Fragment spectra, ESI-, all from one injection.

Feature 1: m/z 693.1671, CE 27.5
57.034 -- 930 [C3H5O-]; 59.014 -- 730 [C2H3O2-]; 61.988 -- 260; 71.014 -- 860 [C3H3O2-];
75.009 -- 280; 83.014 -- 350; 85.030 -- 10000 [C4H5O2-]; 87.009 -- 310;
89.024 -- 340; 93.034 -- 870 [C6H5O-]; 96.960 -- 610; 103.004 -- 270;
111.009 -- 560 [C5H3O3-]; 119.050 -- 1340 [C8H7O-]; 125.024 -- 360; 129.020 -- 1030 [C5H5O4-];
133.014 -- 320; 135.045 -- 630 [C8H7O2-]; 137.024 -- 330; 147.030 -- 1090 [C5H7O5-];
163.040 -- 1801 [C9H7O3-]; 164.043 -- 340; 173.009 -- 270; 173.046 -- 1899 [C7H9O5-];
179.035 -- 590 [C9H7O4-]; 191.020 -- 6538 [C6H7O7-]; 191.056 -- 5640 [C7H11O6-]; 192.059 -- 390;
209.030 -- 8311 [C6H9O8-]; 327.088 -- 650 [C18H15O6-]; 337.092 -- 370; 353.087 -- 770;
354.090 -- 460; 355.065 -- 3030; 403.162 -- 300; 693.176 -- 340 [C31H33O18- precursor]
ID: C31H33O18-; most likely C31H34O18 as [M-H]-. No structure assigned. Estimated probability 0.97.

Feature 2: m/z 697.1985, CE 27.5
59.014 -- 100; 67.019 -- 110; 71.014 -- 130; 85.029 -- 290;
89.040 -- 100; 93.035 -- 700 [C6H5O-]; 109.029 -- 160; 111.045 -- 330;
117.035 -- 470 [C8H5O-]; 119.050 -- 140; 123.045 -- 110; 125.024 -- 150;
134.037 -- 9238 [C8H6O2-•]; 135.040 -- 390; 137.024 -- 180; 149.061 -- 670 [C9H9O2-];
155.035 -- 260; 163.040 -- 130; 167.035 -- 150; 173.045 -- 2100 [C7H9O5-];
191.056 -- 2800 [C7H11O6-]; 192.059 -- 120; 193.051 -- 10000 [C10H9O4-]; 194.054 -- 520;
289.072 -- 320; 290.076 -- 290; 291.079 -- 140; 367.103 -- 5391 [C17H19O9-];
368.107 -- 460
ID: C31H37O18- fits the precursor and fragments; [M-H]- of C31H38O18. Structure not assigned.

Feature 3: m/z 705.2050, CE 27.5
57.034 -- 140; 59.014 -- 120; 67.019 -- 370; 69.034 -- 100;
71.014 -- 330; 85.029 -- 270; 93.035 -- 2350 [C6H5O-]; 109.030 -- 150;
111.045 -- 450 [C6H7O2-]; 119.050 -- 1270 [C8H7O-]; 125.024 -- 490 [C6H5O3-]; 134.037 -- 840;
137.024 -- 510 [C7H5O3-]; 149.061 -- 100; 155.035 -- 460 [C7H7O4-]; 163.040 -- 1020 [C9H7O3-];
173.045 -- 10000 [C7H9O5-]; 174.049 -- 370; 177.019 -- 360; 191.056 -- 2150 [C7H11O6-];
193.050 -- 530 [C10H9O4-]; 305.066 -- 430; 313.108 -- 170; 337.093 -- 2520 [C16H17O8-];
338.098 -- 180; 357.098 -- 1600 [C19H17O7-]; 358.102 -- 140; 367.103 -- 710 [C17H19O9-];
423.072 -- 120; 531.149 -- 570; 705.202 -- 310 [C33H37O17- precursor]
ID: C33H37O17-; most likely C33H38O17 as [M-H]-. No structure assigned. Class: Organooxygen compounds. Estimated probability 0.92.

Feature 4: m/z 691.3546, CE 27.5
59.014 -- 610 [C2H3O2-]; 61.988 -- 430; 71.014 -- 920 [C3H3O2-]; 73.029 -- 230;
78.959 -- 200; 83.050 -- 440 [C5H7O-]; 85.029 -- 180; 87.009 -- 230;
89.024 -- 340; 97.066 -- 500 [C6H9O-]; 101.024 -- 600 [C4H5O3-]; 113.024 -- 220;
151.113 -- 1250 [C10H15O-]; 161.045 -- 210; 163.113 -- 370; 165.128 -- 210;
169.123 -- 6479 [C10H17O2-]; 170.127 -- 370; 171.103 -- 350; 185.118 -- 190;
195.102 -- 220; 201.113 -- 220; 207.103 -- 250; 209.118 -- 5659 [C12H17O3-];
210.122 -- 440; 211.134 -- 820 [C12H19O3-]; 213.113 -- 780 [C11H17O4-]; 227.129 -- 500 [C12H19O4-];
253.093 -- 470 [C9H17O8-]; 293.211 -- 330; 449.203 -- 380; 637.323 -- 590 [C33H49O12- (loss of 3 H2O)];
655.332 -- 190; 659.328 -- 10000 [C32H51O14- (loss of CH4O)]; 660.331 -- 1570; 691.355 -- 1120 [C33H55O15- precursor]
ID: Ion formula C33H55O15-; adduct and structure open. Estimated probability 0.93.

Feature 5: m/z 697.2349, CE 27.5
71.014 -- 160; 85.029 -- 420 [C4H5O2-]; 93.035 -- 450 [C6H5O-]; 111.045 -- 220;
119.050 -- 4751 [C8H7O-]; 120.054 -- 200; 125.024 -- 110; 135.045 -- 110;
137.024 -- 100; 155.035 -- 270; 163.040 -- 10000 [C9H7O3-]; 164.043 -- 440;
173.045 -- 1150 [C7H9O5-]; 185.022 -- 110; 191.020 -- 220; 191.056 -- 950 [C7H11O6-];
209.030 -- 320; 337.093 -- 3750 [C16H17O8-]; 338.097 -- 380; 355.066 -- 130;
359.074 -- 480; 523.124 -- 120
ID: Ion formula C32H41O17-; adduct and structure open. Estimated probability 0.91.

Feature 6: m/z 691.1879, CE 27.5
57.034 -- 100; 59.014 -- 170; 67.019 -- 430 [C4H3O-]; 69.034 -- 130;
71.014 -- 250; 83.050 -- 140; 85.030 -- 860 [C4H5O2-]; 87.009 -- 190;
93.035 -- 2759 [C6H5O-]; 96.960 -- 140; 109.030 -- 140; 111.045 -- 770 [C6H7O2-];
119.050 -- 3711 [C8H7O-]; 120.054 -- 150; 127.040 -- 290; 133.030 -- 150;
134.037 -- 260; 135.045 -- 6270 [C8H7O2-]; 136.049 -- 350; 137.024 -- 670 [C7H5O3-];
155.035 -- 710 [C7H7O4-]; 161.024 -- 400 [C9H5O3-]; 163.040 -- 6309 [C9H7O3-]; 164.043 -- 340;
173.045 -- 9829 [C7H9O5-]; 174.049 -- 480; 179.035 -- 6108 [C9H7O4-]; 180.038 -- 260;
191.056 -- 7690 [C7H11O6-]; 192.060 -- 290; 337.093 -- 4441 [C16H17O8-]; 338.096 -- 550;
353.088 -- 10000 [C16H17O9-]; 354.091 -- 1050
ID: Ion formula C32H35O17-; adduct and structure open. Class: Organooxygen compounds. Estimated probability 0.98.

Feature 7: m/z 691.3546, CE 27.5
59.014 -- 1630 [C2H3O2-]; 71.014 -- 1479 [C3H3O2-]; 73.030 -- 210; 83.014 -- 100;
85.029 -- 270; 87.009 -- 290; 89.024 -- 1180 [C3H5O3-]; 95.014 -- 110;
97.030 -- 140; 101.024 -- 1020 [C4H5O3-]; 113.024 -- 510 [C5H5O3-]; 119.035 -- 300;
125.024 -- 340; 143.035 -- 180; 161.046 -- 200; 179.056 -- 310;
195.139 -- 790 [C12H19O2-]; 211.134 -- 170; 223.134 -- 520 [C13H19O3-]; 235.082 -- 330;
253.093 -- 110; 275.202 -- 370; 293.212 -- 10000 [C18H29O3-]; 294.216 -- 970;
397.135 -- 2310 [C15H25O12-]; 398.138 -- 190; 415.146 -- 2581 [C15H27O13-]; 416.149 -- 200;
691.358 -- 110 [C33H55O15- precursor]
ID: Best ion formula, uncertain: C33H55O15-. Estimated probability 0.80.

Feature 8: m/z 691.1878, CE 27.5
59.014 -- 170; 67.019 -- 370; 71.014 -- 280; 85.029 -- 600 [C4H5O2-];
87.009 -- 100; 93.035 -- 2300 [C6H5O-]; 109.029 -- 140; 111.045 -- 460 [C6H7O2-];
119.050 -- 990 [C8H7O-]; 127.040 -- 130; 133.029 -- 100; 134.037 -- 140;
135.045 -- 3350 [C8H7O2-]; 136.049 -- 130; 137.024 -- 570 [C7H5O3-]; 155.035 -- 460 [C7H7O4-];
161.024 -- 220; 163.040 -- 1120 [C9H7O3-]; 173.045 -- 10000 [C7H9O5-]; 174.049 -- 340;
179.035 -- 3379 [C9H7O4-]; 180.039 -- 170; 191.056 -- 3049 [C7H11O6-]; 337.093 -- 1980 [C16H17O8-];
338.096 -- 150; 353.087 -- 4470 [C16H17O9-]; 354.092 -- 360
ID: C32H35O17-; most likely C32H36O17 as [M-H]-. No structure assigned. Class: Organooxygen compounds. Estimated probability 0.97.

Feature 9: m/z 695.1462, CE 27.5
107.014 -- 100; 108.022 -- 120; 148.017 -- 130; 151.004 -- 360;
178.999 -- 250; 226.027 -- 150; 227.035 -- 250 [C13H7O4-]; 243.030 -- 980 [C13H7O5-];
254.022 -- 200; 255.030 -- 2460; 256.033 -- 190; 271.025 -- 5581;
272.029 -- 560; 299.020 -- 180; 300.027 -- 10000 [C15H8O7-•]; 301.032 -- 1130;
609.145 -- 1090 [C27H29O16- (loss of C3H2O3)]; 610.152 -- 160; 651.156 -- 6489 [C29H31O17- (loss of CO2)]; 652.160 -- 1331
ID: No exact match. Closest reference: Quercetin 3-O-malonylglucoside, O=C(O)CC(=O)OCC1OC(Oc2c(-c3ccc(O)c(O)c3)oc3cc(O)cc(O)c3c2=O)C(O)C(O)C1O ([M-H]- 549.0886), shifted by +146.0579 (+C6H10O4). (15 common, 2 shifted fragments) Formula C30H32O19, [M-H]-. The formula is firmer than the structure. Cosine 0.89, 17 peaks.

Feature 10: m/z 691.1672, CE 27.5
57.034 -- 1379 [C3H5O-]; 83.014 -- 450 [C4H3O2-]; 87.045 -- 890 [C4H7O2-]; 109.030 -- 1440 [C6H5O2-];
123.045 -- 1020 [C7H7O2-]; 125.024 -- 10000 [C6H5O3-]; 131.035 -- 1320 [C5H7O4-]; 137.025 -- 1550 [C7H5O3-];
145.030 -- 600 [C9H5O2-]; 151.040 -- 880 [C8H7O3-]; 159.045 -- 740 [C10H7O2-]; 161.024 -- 2490 [C9H5O3-];
161.061 -- 650 [C10H9O2-]; 175.040 -- 1150 [C10H7O3-]; 177.019 -- 1600 [C9H5O4-]; 179.035 -- 480 [C9H7O4-];
187.040 -- 600 [C11H7O3-]; 203.071 -- 910 [C12H11O3-]; 243.029 -- 470 [C13H7O5-]; 245.045 -- 750 [C13H9O5-];
245.082 -- 1030 [C14H13O4-]; 255.030 -- 620; 256.037 -- 450; 271.061 -- 1730 [C15H11O5-];
285.040 -- 470 [C15H9O6-]; 287.056 -- 970 [C15H11O6-]; 289.072 -- 4971 [C15H13O6-]; 389.066 -- 550 [C22H13O7-];
407.077 -- 7231 [C22H15O8-]; 408.081 -- 840; 425.088 -- 990 [C22H17O9-]; 433.093 -- 1040 [C24H17O8-];
451.103 -- 1110; 539.118 -- 880; 559.125 -- 920 [C30H23O11-]; 577.134 -- 950
ID: C35H31O15-; most likely C35H32O15 as [M-H]-. No structure assigned. Class: Flavonoids. Estimated probability 0.99.

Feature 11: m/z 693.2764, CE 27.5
57.034 -- 390; 59.014 -- 310; 83.014 -- 340; 85.030 -- 1090 [C4H5O2-];
93.035 -- 720 [C6H5O-]; 95.050 -- 280; 97.030 -- 620 [C5H5O2-]; 109.030 -- 2150 [C6H5O2-];
119.050 -- 730 [C8H7O-]; 121.030 -- 350; 123.045 -- 1170 [C7H7O2-]; 125.024 -- 1550 [C6H5O3-];
135.045 -- 280; 137.024 -- 890 [C7H5O3-]; 149.024 -- 390; 151.040 -- 650 [C8H7O3-];
159.045 -- 280; 161.061 -- 380; 163.040 -- 730 [C9H7O3-]; 164.012 -- 300;
165.019 -- 340; 173.046 -- 930 [C7H9O5-]; 179.035 -- 670 [C9H7O4-]; 187.040 -- 390;
188.048 -- 390; 191.020 -- 990 [C6H7O7-]; 191.056 -- 2340 [C7H11O6-]; 203.071 -- 1300 [C12H11O3-];
205.051 -- 720 [C11H9O4-]; 221.081 -- 340; 245.082 -- 1670 [C14H13O4-]; 289.072 -- 10000 [C15H13O6-];
290.075 -- 720; 327.087 -- 1120 [C18H15O6-]; 501.142 -- 270; 519.154 -- 280
ID: Precursor ion composition C34H45O15-; no structure assigned.

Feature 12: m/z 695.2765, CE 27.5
57.035 -- 120; 59.014 -- 10000 [C2H3O2-]; 71.014 -- 2510 [C3H3O2-]; 72.993 -- 130;
73.029 -- 2581 [C3H5O2-]; 83.014 -- 800 [C4H3O2-]; 85.030 -- 310; 87.009 -- 190;
89.024 -- 870 [C3H5O3-]; 93.035 -- 180; 95.014 -- 100; 101.024 -- 2981 [C4H5O3-];
113.025 -- 1140 [C5H5O3-]; 119.035 -- 450 [C4H7O4-]; 125.025 -- 180; 131.035 -- 280;
143.035 -- 400 [C6H7O4-]; 149.046 -- 630 [C5H9O5-]; 155.035 -- 160; 161.046 -- 1150 [C6H9O5-];
173.046 -- 420 [C7H9O5-]; 203.057 -- 130; 221.066 -- 400 [C8H13O7-]; 261.135 -- 120;
300.029 -- 110; 303.147 -- 170
ID: Ion formula C30H47O18-; adduct and structure open. Estimated probability 0.95.

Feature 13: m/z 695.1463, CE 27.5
108.022 -- 160; 151.004 -- 350; 163.004 -- 120; 178.998 -- 220;
226.027 -- 170; 227.035 -- 240 [C13H7O4-]; 243.030 -- 1080 [C13H7O5-]; 244.033 -- 120;
254.022 -- 210; 255.030 -- 2271; 256.035 -- 120; 271.025 -- 5430;
272.029 -- 500; 299.019 -- 190; 300.027 -- 10000 [C15H8O7-•]; 301.033 -- 1190;
609.150 -- 370; 651.156 -- 5400 [C29H31O17- (loss of CO2)]; 652.158 -- 760
ID: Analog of Quercetin 3-O-malonylglucoside (O=C(O)CC(=O)OCC1OC(Oc2c(-c3ccc(O)c(O)c3)oc3cc(O)cc(O)c3c2=O)C(O)C(O)C1O); mass difference +146.0579, +C6H10O4. 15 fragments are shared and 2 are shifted. Likely C30H32O19, observed as [M-H]-. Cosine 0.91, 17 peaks.

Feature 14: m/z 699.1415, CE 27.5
59.014 -- 160; 60.993 -- 760 [CHO3-]; 85.030 -- 170; 88.988 -- 3169 [C2HO4-];
107.014 -- 120; 108.022 -- 110; 151.004 -- 440; 178.999 -- 280;
226.026 -- 150; 227.034 -- 170; 243.030 -- 810 [C13H7O5-]; 254.022 -- 190;
255.030 -- 1930; 256.033 -- 140; 271.025 -- 4341; 272.028 -- 440;
299.019 -- 200; 300.027 -- 9902 [C15H8O7-•]; 301.032 -- 1300; 609.146 -- 10000 [C27H29O16- (loss of C2H2O4)];
610.149 -- 1429
ID: Ion formula C29H31O20-; adduct and structure open. Class: Flavonoids. Estimated probability 0.92.

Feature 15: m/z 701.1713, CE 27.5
59.014 -- 270; 67.019 -- 160; 69.035 -- 4141 [C4H5O-]; 71.014 -- 550 [C3H3O2-];
85.029 -- 2469 [C4H5O2-]; 87.009 -- 250; 97.066 -- 890 [C6H9O-]; 111.009 -- 630 [C5H3O3-];
112.017 -- 1750 [C5H4O3-•]; 113.025 -- 4050 [C5H5O3-]; 114.028 -- 110; 123.082 -- 120;
125.025 -- 240; 157.014 -- 10000 [C6H5O5-]; 158.018 -- 290; 175.025 -- 320;
177.019 -- 150; 193.087 -- 110; 237.056 -- 150; 255.087 -- 8389;
256.092 -- 590; 269.045 -- 1990; 270.049 -- 200; 281.047 -- 130;
445.077 -- 650; 569.318 -- 180
ID: Level 4: C26H31FN6O16 | [M-H]-.

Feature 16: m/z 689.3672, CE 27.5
59.014 -- 3411 [C2H3O2-]; 61.988 -- 1010; 71.014 -- 410 [C3H3O2-]; 78.959 -- 10000 [O3P-];
83.050 -- 570 [C5H7O-]; 96.970 -- 830 [H2O4P-]; 123.082 -- 130; 134.985 -- 220;
152.996 -- 5620 [C3H6O5P-]; 163.113 -- 470 [C11H15O-]; 165.128 -- 340; 171.102 -- 350;
195.139 -- 260; 201.113 -- 160; 207.102 -- 210; 209.118 -- 8218 [C12H17O3-];
210.122 -- 560; 211.134 -- 380; 223.134 -- 270; 225.112 -- 250;
227.129 -- 690 [C12H19O4-]; 275.201 -- 220; 293.213 -- 1400 [C18H29O3-]; 294.215 -- 170;
315.196 -- 850 [C20H27O3-]; 363.121 -- 1470; 364.124 -- 210; 373.202 -- 670 [C22H29O5-];
381.131 -- 390; 395.148 -- 1360 [C16H28O9P-]; 413.158 -- 260; 429.206 -- 830 [C21H34O7P-];
447.218 -- 190; 657.341 -- 5400 [C33H54O11P- (loss of CH4O)]; 658.343 -- 1030; 689.366 -- 3589 [C34H58O12P- precursor]
ID: Ion formula C34H58O12P-; adduct and structure open. Class: Glycerophospholipids. Estimated probability 0.99.

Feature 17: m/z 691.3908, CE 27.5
59.014 -- 2080 [C2H3O2-]; 61.988 -- 420; 71.014 -- 2749 [C3H3O2-]; 73.030 -- 510 [C3H5O2-];
83.014 -- 330; 85.030 -- 920 [C4H5O2-]; 87.009 -- 380 [C3H3O3-]; 89.024 -- 1090 [C3H5O3-];
93.035 -- 930 [C6H5O-]; 101.024 -- 1410 [C4H5O3-]; 111.045 -- 800 [C6H7O2-]; 113.024 -- 950 [C5H5O3-];
125.025 -- 370 [C6H5O3-]; 137.024 -- 300; 155.035 -- 910 [C7H7O4-]; 169.123 -- 590 [C10H17O2-];
171.103 -- 730 [C9H15O3-]; 173.045 -- 1899 [C7H9O5-]; 191.056 -- 420 [C7H11O6-]; 209.118 -- 1060 [C12H17O3-];
211.134 -- 1370 [C12H19O3-]; 227.128 -- 300; 235.170 -- 860 [C15H23O2-]; 253.092 -- 310;
275.202 -- 970 [C18H27O2-]; 293.212 -- 2460 [C18H29O3-]; 311.259 -- 5918 [C19H35O3-]; 312.262 -- 470;
397.135 -- 1760 [C15H25O12-]; 415.145 -- 1130 [C15H27O13-]; 499.326 -- 470; 517.338 -- 9238 [C27H49O9-];
518.342 -- 1210; 637.323 -- 780; 659.330 -- 590; 691.391 -- 10000 [C34H59O14- precursor]
ID: Best ion formula, uncertain: C34H59O14-. Estimated probability 0.57.

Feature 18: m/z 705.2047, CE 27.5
57.034 -- 290; 67.019 -- 280; 71.014 -- 340; 85.029 -- 860 [C4H5O2-];
93.035 -- 2140 [C6H5O-]; 109.030 -- 460 [C6H5O2-]; 111.045 -- 650 [C6H7O2-]; 117.035 -- 610 [C8H5O-];
119.050 -- 1670 [C8H7O-]; 125.024 -- 2150 [C6H5O3-]; 133.030 -- 330; 134.037 -- 8691 [C8H6O2-•];
137.024 -- 1100 [C7H5O3-]; 149.061 -- 830 [C9H9O2-]; 155.035 -- 600 [C7H7O4-]; 163.040 -- 1170 [C9H7O3-];
164.011 -- 380; 165.019 -- 470 [C8H5O4-]; 167.035 -- 360; 173.045 -- 5889 [C7H9O5-];
177.019 -- 1150 [C9H5O4-]; 179.035 -- 530 [C9H7O4-]; 191.056 -- 4319 [C7H11O6-]; 193.050 -- 10000 [C10H9O4-];
194.054 -- 490; 305.067 -- 2340 [C15H13O7-]; 337.093 -- 1350 [C16H17O8-]; 353.089 -- 290;
357.098 -- 3230 [C19H17O7-]; 358.100 -- 310; 367.103 -- 4700 [C17H19O9-]; 368.108 -- 450;
381.096 -- 460; 423.071 -- 430; 531.150 -- 670; 705.200 -- 610 [C33H37O17- precursor]
ID: C33H37O17-; most likely C33H38O17 as [M-H]-. No structure assigned. Class: Organooxygen compounds. Estimated probability 0.98.

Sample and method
Species named by the depositors: Biancaea decapetala
MS platform: Q Exactive
Study: Reference metabolome of Biancaea decapetala, several tissues, redundant spectra removed
